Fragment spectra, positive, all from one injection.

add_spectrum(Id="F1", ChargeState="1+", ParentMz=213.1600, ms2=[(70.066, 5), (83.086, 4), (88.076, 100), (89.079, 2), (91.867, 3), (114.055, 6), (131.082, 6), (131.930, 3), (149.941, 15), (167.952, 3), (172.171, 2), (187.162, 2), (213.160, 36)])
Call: C11H21N2O2+; most likely C11H20N2O2 as [M+H]+. No structure assigned. Likely class: Oxazinanes. Observed at 5.7 min.
Peaks:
- 70.066 = C4H8N+
- 83.086 = C6H11+
- 88.076 = C4H10NO+
- 114.055 = C5H8NO2+ (C6H13N lost)
- 131.082 = C5H11N2O2+ (C6H10 lost)
- 213.160 = C11H21N2O2+ (precursor)
Ranked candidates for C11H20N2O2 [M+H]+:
- 24% N-cyclohexylmorpholine-4-carboxamide, O=C(NC1CCCCC1)N1CCOCC1
- 76% something else

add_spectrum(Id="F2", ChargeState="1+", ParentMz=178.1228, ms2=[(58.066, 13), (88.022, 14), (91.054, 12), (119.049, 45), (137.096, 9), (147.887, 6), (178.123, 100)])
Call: The ion is C11H16NO+. Observed at 4.8 min.
Peaks:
- 58.066 = C3H8N+
- 91.054 = C7H7+ (C4H9NO lost)
- 119.049 = C8H7O+ (C3H9N lost)
- 137.096 = C9H13O+ (C2H3N lost)
- 178.123 = C11H16NO+ (precursor)
Ranked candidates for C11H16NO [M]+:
- 30% trimethyl(phenacyl)azanium, C[N+](C)(C)CC(=O)c1ccccc1
- 23% (2-formylphenyl)methyl-trimethylazanium, C[N+](C)(C)Cc1ccccc1C=O
- 8% (3-formylphenyl)methyl-trimethylazanium, C[N+](C)(C)Cc1cccc(C=O)c1
- 5% (4-formylphenyl)methyl-trimethylazanium, C[N+](C)(C)Cc1ccc(C=O)cc1
- 34% something else

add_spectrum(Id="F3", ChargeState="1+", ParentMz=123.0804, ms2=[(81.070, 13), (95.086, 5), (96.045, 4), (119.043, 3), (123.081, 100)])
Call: The ion is C8H11O+. Observed at 5.1 min.
Peaks:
- 81.070 = C6H9+ (C2H2O lost)
- 95.086 = C7H11+ (CO lost)
- 123.081 = C8H11O+ (precursor)

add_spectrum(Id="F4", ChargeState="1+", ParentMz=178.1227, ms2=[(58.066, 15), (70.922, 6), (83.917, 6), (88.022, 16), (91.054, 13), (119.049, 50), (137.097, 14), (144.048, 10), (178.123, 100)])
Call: The ion is C11H16NO+. Observed at 3.8 min.
Peaks:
- 58.066 = C3H8N+
- 91.054 = C7H7+ (C4H9NO lost)
- 119.049 = C8H7O+ (C3H9N lost)
- 137.097 = C9H13O+ (C2H3N lost)
- 178.123 = C11H16NO+ (precursor)
Ranked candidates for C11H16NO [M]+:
- 30% trimethyl(phenacyl)azanium, C[N+](C)(C)CC(=O)c1ccccc1
- 23% (2-formylphenyl)methyl-trimethylazanium, C[N+](C)(C)Cc1ccccc1C=O
- 8% (3-formylphenyl)methyl-trimethylazanium, C[N+](C)(C)Cc1cccc(C=O)c1
- 5% (4-formylphenyl)methyl-trimethylazanium, C[N+](C)(C)Cc1ccc(C=O)cc1
- 34% something else

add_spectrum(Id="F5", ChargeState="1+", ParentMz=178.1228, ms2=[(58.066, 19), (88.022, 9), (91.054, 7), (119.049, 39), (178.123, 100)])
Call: The ion is C11H16NO+. Likely class: Benzene and substituted derivatives. Observed at 3.2 min.
Peaks:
- 58.066 = C3H8N+
- 91.054 = C7H7+ (C4H9NO lost)
- 119.049 = C8H7O+ (C3H9N lost)
- 178.123 = C11H16NO+ (precursor)
Ranked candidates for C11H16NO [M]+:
- 18% (3-formylphenyl)methyl-trimethylazanium, C[N+](C)(C)Cc1cccc(C=O)c1
- 18% (2-formylphenyl)methyl-trimethylazanium, C[N+](C)(C)Cc1ccccc1C=O
- 16% trimethyl(phenacyl)azanium, C[N+](C)(C)CC(=O)c1ccccc1
- 4% (4-formylphenyl)methyl-trimethylazanium, C[N+](C)(C)Cc1ccc(C=O)cc1
- 44% something else

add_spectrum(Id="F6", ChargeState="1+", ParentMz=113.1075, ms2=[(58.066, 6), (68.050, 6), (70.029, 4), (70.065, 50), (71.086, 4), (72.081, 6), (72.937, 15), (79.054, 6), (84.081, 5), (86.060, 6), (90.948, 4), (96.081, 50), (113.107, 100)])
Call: C6H13N2+; most likely C6H12N2 as [M+H]+. No structure assigned. Observed at 6.0 min.
Peaks:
- 58.066 = C3H8N+ (C3H5N lost)
- 68.050 = C4H6N+ (C2H7N lost)
- 70.065 = C4H8N+ (C2H5N lost)
- 71.086 = C5H11+ (CH2N2 lost)
- 72.081 = C4H10N+ (C2H3N lost)
- 84.081 = C5H10N+ (CH3N lost)
- 96.081 = C6H10N+ (NH3 lost)
- 113.107 = C6H13N2+ (precursor)

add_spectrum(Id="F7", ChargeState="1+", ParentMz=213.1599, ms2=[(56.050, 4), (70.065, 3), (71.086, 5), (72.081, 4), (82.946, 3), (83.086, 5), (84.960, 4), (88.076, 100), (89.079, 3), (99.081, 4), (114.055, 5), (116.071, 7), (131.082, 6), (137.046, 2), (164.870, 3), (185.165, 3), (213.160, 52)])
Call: C11H21N2O2+; most likely C11H20N2O2 as [M+H]+. No structure assigned. Likely class: Oxazinanes. Observed at 3.1 min.
Peaks:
- 56.050 = C3H6N+
- 71.086 = C5H11+
- 72.081 = C4H10N+
- 83.086 = C6H11+
- 88.076 = C4H10NO+
- 114.055 = C5H8NO2+ (C6H13N lost)
- 116.071 = C5H10NO2+ (C6H11N lost)
- 131.082 = C5H11N2O2+ (C6H10 lost)
- 213.160 = C11H21N2O2+ (precursor)
Ranked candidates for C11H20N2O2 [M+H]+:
- 24% N-cyclohexylmorpholine-4-carboxamide, O=C(NC1CCCCC1)N1CCOCC1
- 76% something else

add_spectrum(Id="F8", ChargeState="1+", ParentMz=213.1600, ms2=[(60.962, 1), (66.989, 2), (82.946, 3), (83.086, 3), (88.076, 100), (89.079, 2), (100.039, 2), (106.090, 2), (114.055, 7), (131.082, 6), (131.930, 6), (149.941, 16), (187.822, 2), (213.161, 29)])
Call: C11H21N2O2+; most likely C11H20N2O2 as [M+H]+. No structure assigned. Likely class: Oxazinanes. Observed at 6.2 min.
Peaks:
- 88.076 = C4H10NO+
- 114.055 = C5H8NO2+ (C6H13N lost)
- 131.082 = C5H11N2O2+ (C6H10 lost)
- 213.161 = C11H21N2O2+ (precursor)
Ranked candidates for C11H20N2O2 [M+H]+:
- 24% N-cyclohexylmorpholine-4-carboxamide, O=C(NC1CCCCC1)N1CCOCC1
- 76% something else

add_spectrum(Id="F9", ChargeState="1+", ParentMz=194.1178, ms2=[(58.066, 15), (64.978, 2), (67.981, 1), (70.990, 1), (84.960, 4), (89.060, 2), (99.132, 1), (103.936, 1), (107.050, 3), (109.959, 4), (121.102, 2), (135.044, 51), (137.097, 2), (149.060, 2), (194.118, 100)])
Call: The ion is C11H16NO2+. Observed at 4.6 min.
Peaks:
- 58.066 = C3H8N+
- 107.050 = C7H7O+ (C4H9NO lost)
- 135.044 = C8H7O2+ (C3H9N lost)
- 194.118 = C11H16NO2+ (precursor)
Ranked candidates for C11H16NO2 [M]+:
- 31% (4-carboxyphenyl)methyl-trimethylazanium, C[N+](C)(C)Cc1ccc(C(=O)O)cc1
- 5% (3-carboxyphenyl)methyl-trimethylazanium, C[N+](C)(C)Cc1cccc(C(=O)O)c1
- 64% something else

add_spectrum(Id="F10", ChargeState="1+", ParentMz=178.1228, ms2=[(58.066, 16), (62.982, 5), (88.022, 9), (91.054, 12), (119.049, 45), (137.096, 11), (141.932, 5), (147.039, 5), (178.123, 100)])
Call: The ion is C11H16NO+. Observed at 4.3 min.
Peaks:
- 58.066 = C3H8N+
- 91.054 = C7H7+ (C4H9NO lost)
- 119.049 = C8H7O+ (C3H9N lost)
- 137.096 = C9H13O+ (C2H3N lost)
- 178.123 = C11H16NO+ (precursor)
Ranked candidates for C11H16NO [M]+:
- 17% (3-formylphenyl)methyl-trimethylazanium, C[N+](C)(C)Cc1cccc(C=O)c1
- 17% (2-formylphenyl)methyl-trimethylazanium, C[N+](C)(C)Cc1ccccc1C=O
- 16% trimethyl(phenacyl)azanium, C[N+](C)(C)CC(=O)c1ccccc1
- 4% (4-formylphenyl)methyl-trimethylazanium, C[N+](C)(C)Cc1ccc(C=O)cc1
- 46% something else

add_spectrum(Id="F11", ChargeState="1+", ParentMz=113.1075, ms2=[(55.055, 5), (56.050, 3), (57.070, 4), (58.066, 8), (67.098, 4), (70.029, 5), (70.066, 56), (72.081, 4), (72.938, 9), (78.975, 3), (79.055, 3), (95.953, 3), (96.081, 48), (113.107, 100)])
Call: C6H13N2+; most likely C6H12N2 as [M+H]+. No structure assigned. Observed at 6.5 min.
Peaks:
- 55.055 = C4H7+ (C2H6N2 lost)
- 56.050 = C3H6N+ (C3H7N lost)
- 57.070 = C4H9+ (C2H4N2 lost)
- 58.066 = C3H8N+ (C3H5N lost)
- 70.066 = C4H8N+ (C2H5N lost)
- 72.081 = C4H10N+ (C2H3N lost)
- 96.081 = C6H10N+ (NH3 lost)
- 113.107 = C6H13N2+ (precursor)

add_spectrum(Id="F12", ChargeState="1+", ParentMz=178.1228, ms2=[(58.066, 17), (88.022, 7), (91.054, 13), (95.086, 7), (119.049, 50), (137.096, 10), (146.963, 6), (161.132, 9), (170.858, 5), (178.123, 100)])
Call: The ion is C11H16NO+. Observed at 5.5 min.
Peaks:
- 58.066 = C3H8N+
- 91.054 = C7H7+ (C4H9NO lost)
- 95.086 = C7H11+ (C4H5NO lost)
- 119.049 = C8H7O+ (C3H9N lost)
- 137.096 = C9H13O+ (C2H3N lost)
- 178.123 = C11H16NO+ (precursor)
Ranked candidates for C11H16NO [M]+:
- 17% (3-formylphenyl)methyl-trimethylazanium, C[N+](C)(C)Cc1cccc(C=O)c1
- 17% (2-formylphenyl)methyl-trimethylazanium, C[N+](C)(C)Cc1ccccc1C=O
- 16% trimethyl(phenacyl)azanium, C[N+](C)(C)CC(=O)c1ccccc1
- 4% (4-formylphenyl)methyl-trimethylazanium, C[N+](C)(C)Cc1ccc(C=O)cc1
- 46% something else

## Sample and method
MS platform: Q Exactive
Run details: treatment: iron added; run type: standard
Data set: Cheese culture extracts 20190516
Tags: cheese, bacteria, siderophore
MassIVE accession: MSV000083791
